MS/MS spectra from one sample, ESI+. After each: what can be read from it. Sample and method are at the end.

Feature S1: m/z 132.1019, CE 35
41.038: 11 C3H5+ loss of C3H9NO2,
43.054: 13 C3H7+ loss of C3H7NO2,
44.049: 31 C2H6N+ loss of C4H8O2,
58.065: 1,
69.070: 6 C5H9+ loss of CH5NO2,
72.937: 35,
86.096: 100 C5H12N+ loss of CH2O2,
90.947: 12,
113.963: 4,
132.101: 1 precursor
Assignment: C6H13NO2, [M+H]+: Leucine or an isomer (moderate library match). CC(C)CC(N)C(=O)O The spectrum does not separate it from Norleucine (CCCCC(N)C(=O)O). (Organic acids and derivatives / Carboxylic acids and derivatives). RT 2.5 min.

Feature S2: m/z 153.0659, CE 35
41.038: 15 C3H5+ loss of C4H4N2O2,
43.018: 25 C2H3O+ loss of C5H6N2O,
53.038: 12 C4H5+ loss of C3H4N2O2,
59.067: 11,
67.041: 11,
69.070: 11 C5H9+ loss of C2N2O2,
70.028: 9 C3H4NO+ loss of C4H5NO,
78.034: 11 C5H4N+ loss of C2H5NO2,
78.997: 10,
80.049: 17 C5H6N+ loss of C2H3NO2,
92.049: 10 C6H6N+ loss of CH3NO2,
96.044: 15 C5H6NO+ loss of C2H3NO,
97.007: 11,
97.065: 17 C6H9O+ loss of CN2O,
108.044: 14 C6H6NO+ loss of CH3NO,
110.060: 41 C6H8NO+ loss of HNCO,
126.055: 32 C6H8NO2+ loss of HCN,
153.066: 100 precursor
Assignment: N1-Methyl-2-pyridone-5-carboxamide, Cn1cc(C(N)=O)ccc1=O; C7H8N2O2, [M+H]+. No standard was run. Class: Pyridines and derivatives. Confidence 0.95. RT 2.5 min.
Possible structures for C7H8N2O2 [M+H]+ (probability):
N1-Methyl-2-pyridone-5-carboxamide, Cn1cc(C(N)=O)ccc1=O: 0.95
other: 0.05

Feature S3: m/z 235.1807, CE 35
57.070: 1,
58.065: 5 C3H8N+ loss of C11H15NO,
86.096: 100 C5H12N+ loss of C9H11NO,
235.180: 2 precursor
Assignment: Ion C14H23N2O+, likely [M+H]+ of C14H22N2O; structure open. Confidence 0.99. RT 2.5 min.

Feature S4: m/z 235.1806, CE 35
57.070: 1,
58.065: 4,
86.096: 100 C5H12N+ loss of C9H11NO,
235.180: 2 precursor
Assignment: Ion C14H23N2O+, likely [M+H]+ of C14H22N2O; structure open. Confidence 0.99. RT 2.6 min.

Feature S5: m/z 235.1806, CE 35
57.070: 1,
58.065: 4 C3H8N+ loss of C11H15NO,
86.096: 100 C5H12N+ loss of C9H11NO,
235.180: 1 precursor
Assignment: Ion C14H23N2O+, likely [M+H]+ of C14H22N2O; structure open. Confidence 0.99. RT 2.6 min.

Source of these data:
Organism: Homo sapiens
Acquired on: Thermo Orbitrap Fusion Lumos Tribrid
Study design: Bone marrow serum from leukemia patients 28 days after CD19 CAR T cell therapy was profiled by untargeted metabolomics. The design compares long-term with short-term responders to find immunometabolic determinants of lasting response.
Sample metadata: time: day 28 after CAR T infusion; method: reversed-phase positive; material: bone marrow serum; treatment: CD19 CAR T cell therapy; clinical group: leukemia, long-term responder to CD19 CAR T therapy
Project: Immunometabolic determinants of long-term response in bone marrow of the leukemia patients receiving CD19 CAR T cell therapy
